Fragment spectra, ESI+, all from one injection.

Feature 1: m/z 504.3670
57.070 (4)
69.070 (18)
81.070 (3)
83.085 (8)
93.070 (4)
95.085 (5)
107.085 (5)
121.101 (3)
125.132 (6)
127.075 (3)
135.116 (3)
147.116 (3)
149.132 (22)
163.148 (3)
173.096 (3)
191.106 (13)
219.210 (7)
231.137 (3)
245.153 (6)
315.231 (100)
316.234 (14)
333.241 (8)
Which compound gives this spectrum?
Fragment formulas: 315.231 C21H31O2+, 149.132 C11H17+. Ion formula C30H50NO5+; adduct and structure open. (p = 0.96). Retention time: 8.0 min.

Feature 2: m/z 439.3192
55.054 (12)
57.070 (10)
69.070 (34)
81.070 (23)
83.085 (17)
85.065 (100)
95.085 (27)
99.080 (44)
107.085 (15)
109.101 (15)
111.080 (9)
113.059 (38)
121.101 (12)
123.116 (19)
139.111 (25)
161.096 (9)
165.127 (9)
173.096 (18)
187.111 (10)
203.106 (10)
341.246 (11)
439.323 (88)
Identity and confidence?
Not annotated. Retention time: 8.0 min.

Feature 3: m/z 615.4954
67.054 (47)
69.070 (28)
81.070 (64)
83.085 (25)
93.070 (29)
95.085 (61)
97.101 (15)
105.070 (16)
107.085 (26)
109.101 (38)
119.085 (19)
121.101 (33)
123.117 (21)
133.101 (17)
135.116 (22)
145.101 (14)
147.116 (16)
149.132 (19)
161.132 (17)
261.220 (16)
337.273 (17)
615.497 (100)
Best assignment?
Assigned ions: 95.085 C7H11+, 81.070 C6H9+, 67.054 C5H7+. Likely formula C39H66O5 ([M+H]+, ion C39H67O5+). Likely class: Glycerolipids. (p = 0.96). Retention time: 8.0 min.

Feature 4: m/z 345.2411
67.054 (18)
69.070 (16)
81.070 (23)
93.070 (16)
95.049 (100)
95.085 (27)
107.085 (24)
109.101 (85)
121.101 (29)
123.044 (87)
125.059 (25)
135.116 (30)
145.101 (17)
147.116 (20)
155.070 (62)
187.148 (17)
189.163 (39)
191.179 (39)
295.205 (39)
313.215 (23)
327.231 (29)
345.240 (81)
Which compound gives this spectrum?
Ion formula C22H33O3+; adduct and structure open. Likely class: Prenol lipids. (p = 1.00). Retention time: 8.0 min.

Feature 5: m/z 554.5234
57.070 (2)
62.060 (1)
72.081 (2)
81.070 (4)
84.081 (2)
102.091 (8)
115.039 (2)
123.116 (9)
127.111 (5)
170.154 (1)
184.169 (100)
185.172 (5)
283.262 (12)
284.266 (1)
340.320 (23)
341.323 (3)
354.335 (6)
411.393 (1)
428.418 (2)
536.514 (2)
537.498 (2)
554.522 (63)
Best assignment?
Best ion formula, uncertain: C33H68N3O3+. Another ion of the same compound would help confirm this. (p = 0.64). Retention time: 8.0 min.

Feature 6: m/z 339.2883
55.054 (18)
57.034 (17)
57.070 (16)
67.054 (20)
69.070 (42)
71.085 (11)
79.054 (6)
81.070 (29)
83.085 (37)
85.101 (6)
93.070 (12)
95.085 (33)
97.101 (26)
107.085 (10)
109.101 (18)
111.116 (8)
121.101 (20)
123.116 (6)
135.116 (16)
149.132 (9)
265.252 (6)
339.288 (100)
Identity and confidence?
Ion formula C21H39O3+; adduct and structure open. Likely class: Glycerolipids. (p = 1.00). Retention time: 8.0 min.

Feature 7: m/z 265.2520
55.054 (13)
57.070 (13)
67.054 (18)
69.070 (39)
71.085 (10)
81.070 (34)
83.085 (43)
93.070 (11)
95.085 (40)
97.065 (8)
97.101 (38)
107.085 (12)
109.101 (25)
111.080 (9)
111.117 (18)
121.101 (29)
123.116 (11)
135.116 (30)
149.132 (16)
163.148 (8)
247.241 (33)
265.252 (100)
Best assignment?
Ion formula C18H33O+; adduct and structure open. Likely class: Fatty Acyls. (p = 1.00). Retention time: 8.0 min.

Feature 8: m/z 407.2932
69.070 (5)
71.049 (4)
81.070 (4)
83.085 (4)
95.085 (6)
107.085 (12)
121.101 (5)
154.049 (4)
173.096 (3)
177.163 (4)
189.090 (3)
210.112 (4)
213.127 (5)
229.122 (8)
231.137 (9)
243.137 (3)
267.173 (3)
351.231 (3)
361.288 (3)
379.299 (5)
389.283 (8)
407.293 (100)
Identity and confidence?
Best ion formula, uncertain: C28H39O2+. (p = 0.78). Retention time: 8.0 min.

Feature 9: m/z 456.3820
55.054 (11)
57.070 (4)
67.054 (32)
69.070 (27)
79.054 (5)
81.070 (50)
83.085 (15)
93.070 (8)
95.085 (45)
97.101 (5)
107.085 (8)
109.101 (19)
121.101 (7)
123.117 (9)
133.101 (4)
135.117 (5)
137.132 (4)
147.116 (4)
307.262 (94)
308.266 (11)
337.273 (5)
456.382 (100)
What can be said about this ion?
Main product ions: 307.262 C20H35O2+, 109.101 C8H13+, 95.085 C7H11+, 81.070 C6H9+, 69.070 C5H9+, 67.054 C5H7+. Best ion formula, uncertain: C30H50NO2+. (p = 0.78). Retention time: 8.0 min.

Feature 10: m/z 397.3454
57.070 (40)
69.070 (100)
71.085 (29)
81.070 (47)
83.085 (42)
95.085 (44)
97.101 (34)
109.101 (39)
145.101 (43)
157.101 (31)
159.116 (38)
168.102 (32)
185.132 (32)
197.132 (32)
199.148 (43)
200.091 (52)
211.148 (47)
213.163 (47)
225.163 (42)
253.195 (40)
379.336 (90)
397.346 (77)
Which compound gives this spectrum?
Main product ions: 379.336 C28H43+, 69.070 C5H9+. Ion formula C28H45O+; adduct and structure open. Likely class: Steroids and steroid derivatives. (p = 1.00). Retention time: 8.0 min.

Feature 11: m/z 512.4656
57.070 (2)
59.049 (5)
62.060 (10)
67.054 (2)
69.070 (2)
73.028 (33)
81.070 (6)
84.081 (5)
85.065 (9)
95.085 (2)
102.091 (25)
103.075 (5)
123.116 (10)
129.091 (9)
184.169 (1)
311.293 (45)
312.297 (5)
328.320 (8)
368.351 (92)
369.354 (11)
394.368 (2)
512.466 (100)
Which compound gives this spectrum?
Ion formula C31H62NO4+; adduct and structure open. Likely class: Fatty Acyls. (p = 0.97). Retention time: 8.0 min.

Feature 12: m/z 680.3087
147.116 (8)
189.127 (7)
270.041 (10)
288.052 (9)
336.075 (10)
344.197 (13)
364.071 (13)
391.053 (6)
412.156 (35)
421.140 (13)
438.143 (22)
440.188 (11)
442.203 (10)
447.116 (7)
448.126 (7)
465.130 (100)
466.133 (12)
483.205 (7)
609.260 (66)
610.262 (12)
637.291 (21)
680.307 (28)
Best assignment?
Unassigned. Retention time: 8.0 min.

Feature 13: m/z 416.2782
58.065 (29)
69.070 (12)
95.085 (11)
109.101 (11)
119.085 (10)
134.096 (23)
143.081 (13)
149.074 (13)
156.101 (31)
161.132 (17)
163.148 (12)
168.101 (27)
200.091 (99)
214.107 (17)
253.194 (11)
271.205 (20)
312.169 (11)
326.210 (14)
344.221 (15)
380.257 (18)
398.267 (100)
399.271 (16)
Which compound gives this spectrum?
Main product ions: 398.267 C25H36NO3+, 200.091 C9H14NO4+. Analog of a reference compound (CCC(C)c1c(O)c(C(=O)C2C3C(C)CC(C)CC3C=CC2C2(C)OC2C)c(O)n1C); mass difference -14.0157, -CH2. So [M+H]+ of C25H37NO4. The link is tentative. Retention time: 8.0 min.

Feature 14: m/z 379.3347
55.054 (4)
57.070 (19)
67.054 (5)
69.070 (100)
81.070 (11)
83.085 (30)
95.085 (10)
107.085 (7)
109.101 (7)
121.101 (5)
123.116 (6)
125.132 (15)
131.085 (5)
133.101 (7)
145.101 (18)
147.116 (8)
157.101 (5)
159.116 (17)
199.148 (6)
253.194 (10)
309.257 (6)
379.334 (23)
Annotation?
Fragment formulas: 145.101 C11H13+, 83.085 C6H11+, 69.070 C5H9+, 57.070 C4H9+. Ion formula C28H43+; adduct and structure open. Likely class: Steroids and steroid derivatives. (p = 1.00). Retention time: 8.1 min.
Possible structures (probability): Ergosterol, CC(C)C(C)C=CC(C)C1CCC2C3=CC=C4CC(O)CCC4(C)C3CCC21C as [M+H-H2O]+, p=0.26; CC(C)C(C)C=CC(C)C1CCC2C3C(O)C=C4CC(O)CCC4(C)C3CCC12C as [M+H-2H2O]+, p=0.08; CC1=C(C=CC2=CCCC3(C)C2CCC3C(C)C=CC(C)C(C)C)CC(O)CC1 as [M+H-H2O]+, p=0.04; ergosta-7,22-diene-3beta,6beta-diol, CC(C)C(C)C=CC(C)C1CCC2C3=CC(O)C4CC(O)CCC4(C)C3CCC21C as [M+H-2H2O]+, p=0.03; not listed, p=0.59

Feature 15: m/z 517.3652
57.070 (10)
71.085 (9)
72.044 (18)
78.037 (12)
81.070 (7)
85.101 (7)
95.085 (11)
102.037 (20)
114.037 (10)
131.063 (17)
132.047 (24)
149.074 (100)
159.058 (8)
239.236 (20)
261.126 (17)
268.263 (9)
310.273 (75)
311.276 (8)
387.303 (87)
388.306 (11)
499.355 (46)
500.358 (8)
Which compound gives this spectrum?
Assigned ions: 499.355 C27H51N2O4S+, 387.303 C21H43N2O2S+, 310.273 C19H36NO2+, 149.074 C5H13N2OS+. Likely formula C27H52N2O5S ([M+H]+, ion C27H53N2O5S+). Likely class: Fatty Acyls. (p = 0.98). Retention time: 8.1 min.
Possible structures for C27H52N2O5S [M+H]+ (probability): CCCCCCCCCCCCCCCC(=O)SCCNC(=O)CCNC(=O)C(O)C(C)(C)CO (in silico), p=0.14; CC(C)CCCCCCCCCCCCC(=O)SCCNC(=O)CCNC(=O)C(O)C(C)(C)CO (in silico), p=0.03; not listed, p=0.83

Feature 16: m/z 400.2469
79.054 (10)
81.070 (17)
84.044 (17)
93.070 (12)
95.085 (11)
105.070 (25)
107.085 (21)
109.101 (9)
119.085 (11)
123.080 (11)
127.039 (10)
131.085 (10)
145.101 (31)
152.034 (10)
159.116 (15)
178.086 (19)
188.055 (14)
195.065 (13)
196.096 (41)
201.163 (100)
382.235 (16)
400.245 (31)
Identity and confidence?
Main product ions: 201.163 C15H21+, 196.096 C10H14NO3+, 178.086 C10H12NO2+, 145.101 C11H13+, 107.085 C8H11+, 105.070 C8H9+. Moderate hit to Altersetin, CC=CC=CC1C=CC2CC(C)CCC2C1(C)C(O)=C1C(=O)C(C(C)O)N=C1O; C24H33NO4 as [M+H]+. The formula is firmer than the structure. Alternative with the same formula: CC=CC=CC1C=CC2CC(C)CCC2C1(C)C(=O)c1c(O)[nH]c(C(C)O)c1O. Belongs to Organoheterocyclic compounds / Pyrrolines. Retention time: 8.1 min.

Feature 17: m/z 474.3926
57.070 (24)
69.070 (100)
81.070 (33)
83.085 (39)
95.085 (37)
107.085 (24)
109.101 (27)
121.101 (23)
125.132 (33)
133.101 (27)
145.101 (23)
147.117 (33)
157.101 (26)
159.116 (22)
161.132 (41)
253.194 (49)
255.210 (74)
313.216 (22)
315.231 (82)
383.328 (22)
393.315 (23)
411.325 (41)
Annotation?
Peaks explained: 315.231 C21H31O2+, 69.070 C5H9+. Likely formula C30H48O3 ([M+NH4]+, ion C30H52NO3+). (p = 0.84). Retention time: 8.1 min.

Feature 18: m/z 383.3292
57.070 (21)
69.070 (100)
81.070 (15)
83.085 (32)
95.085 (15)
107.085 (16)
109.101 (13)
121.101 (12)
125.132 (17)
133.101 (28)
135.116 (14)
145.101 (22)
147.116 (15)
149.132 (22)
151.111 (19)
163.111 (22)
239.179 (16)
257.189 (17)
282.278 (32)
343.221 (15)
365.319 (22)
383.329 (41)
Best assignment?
Peaks explained: 83.085 C6H11+, 69.070 C5H9+. Ion formula C27H43O+; adduct and structure open. (p = 1.00). Retention time: 8.1 min.

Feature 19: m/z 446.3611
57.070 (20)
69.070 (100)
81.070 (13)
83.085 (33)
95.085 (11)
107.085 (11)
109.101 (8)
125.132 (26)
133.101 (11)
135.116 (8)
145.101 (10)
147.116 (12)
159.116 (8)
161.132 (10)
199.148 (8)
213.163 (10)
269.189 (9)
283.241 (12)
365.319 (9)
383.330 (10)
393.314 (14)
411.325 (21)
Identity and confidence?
Likely formula C28H44O3 ([M+NH4]+, ion C28H48NO3+). (p = 0.98). Retention time: 8.1 min.
Possible structures for C28H44O3 [M+NH4]+ (probability): Ergosterol peroxide, CC(C)C(C)C=CC(C)C1CCC2C1(C)CCC1C23C=CC2(CC(O)CCC12C)OO3, p=0.30; not listed, p=0.70

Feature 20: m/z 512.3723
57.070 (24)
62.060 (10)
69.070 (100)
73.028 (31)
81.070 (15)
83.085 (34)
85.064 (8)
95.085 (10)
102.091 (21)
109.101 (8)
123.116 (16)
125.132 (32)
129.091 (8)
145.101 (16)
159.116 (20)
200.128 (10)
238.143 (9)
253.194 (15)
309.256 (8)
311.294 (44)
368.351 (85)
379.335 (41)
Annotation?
Fragment formulas: 379.335 C28H43+, 311.294 C20H39O2+, 83.085 C6H11+, 69.070 C5H9+. Best ion formula, uncertain: C32H50NO4+. (p = 0.60). Retention time: 8.1 min.

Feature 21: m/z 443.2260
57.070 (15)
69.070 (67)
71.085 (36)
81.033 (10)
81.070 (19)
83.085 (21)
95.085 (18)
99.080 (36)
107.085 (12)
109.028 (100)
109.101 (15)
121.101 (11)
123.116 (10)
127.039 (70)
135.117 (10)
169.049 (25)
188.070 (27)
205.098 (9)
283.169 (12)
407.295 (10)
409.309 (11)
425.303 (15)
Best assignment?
Ion formula C22H35O9+; adduct and structure open. (p = 0.93). Retention time: 8.1 min.

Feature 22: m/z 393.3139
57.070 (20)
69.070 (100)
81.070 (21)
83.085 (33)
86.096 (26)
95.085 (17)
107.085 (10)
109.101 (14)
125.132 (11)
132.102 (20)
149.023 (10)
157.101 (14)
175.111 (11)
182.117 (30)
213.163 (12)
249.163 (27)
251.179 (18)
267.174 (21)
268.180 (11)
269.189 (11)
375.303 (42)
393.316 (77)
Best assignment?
Assigned ions: 375.303 C28H39+, 83.085 C6H11+, 69.070 C5H9+. The ion is best explained as C28H41O+. Co-elutes with scan 17, which gives this ion as a fragment: possibly formed in the source. Retention time: 8.2 min.

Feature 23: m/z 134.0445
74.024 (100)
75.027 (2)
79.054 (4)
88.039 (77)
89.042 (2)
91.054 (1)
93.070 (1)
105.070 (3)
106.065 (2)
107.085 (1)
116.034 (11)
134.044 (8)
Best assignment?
[M+H]+ of C4H7NO4: Aspartic acid, NC(CC(=O)O)C(=O)O. Likely class: Carboxylic acids and derivatives. (p = 0.97). Retention time: 8.2 min.
Possible structures for C4H7NO4 [M+H]+ (probability): Aspartic acid, NC(CC(=O)O)C(=O)O, p=0.97; not listed, p=0.03

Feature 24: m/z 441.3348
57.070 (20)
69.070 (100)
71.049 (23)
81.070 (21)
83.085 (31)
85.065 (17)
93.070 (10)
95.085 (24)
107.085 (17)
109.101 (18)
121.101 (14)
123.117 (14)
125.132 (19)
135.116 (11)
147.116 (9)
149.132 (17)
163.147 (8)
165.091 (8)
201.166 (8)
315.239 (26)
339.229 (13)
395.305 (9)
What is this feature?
Ion formula C29H45O3+; adduct and structure open. Likely class: Steroids and steroid derivatives. (p = 1.00). Retention time: 8.2 min.

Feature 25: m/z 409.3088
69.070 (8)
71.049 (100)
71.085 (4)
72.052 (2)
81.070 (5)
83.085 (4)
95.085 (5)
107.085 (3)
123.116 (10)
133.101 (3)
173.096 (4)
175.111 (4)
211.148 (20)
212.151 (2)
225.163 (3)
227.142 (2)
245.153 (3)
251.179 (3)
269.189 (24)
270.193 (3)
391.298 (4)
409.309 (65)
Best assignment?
Assigned ions: 269.189 C19H25O+, 211.148 C16H19+, 71.049 C4H7O+. Ion formula C28H41O2+; adduct and structure open. Likely class: Steroids and steroid derivatives. (p = 0.96). Retention time: 8.2 min.

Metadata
Sample origin: Alternaria
Acquired on: Q Exactive
This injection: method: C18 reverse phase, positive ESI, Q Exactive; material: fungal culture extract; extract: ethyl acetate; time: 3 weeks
Data set: Chemical and Genetic Fungal Diversity
Accession: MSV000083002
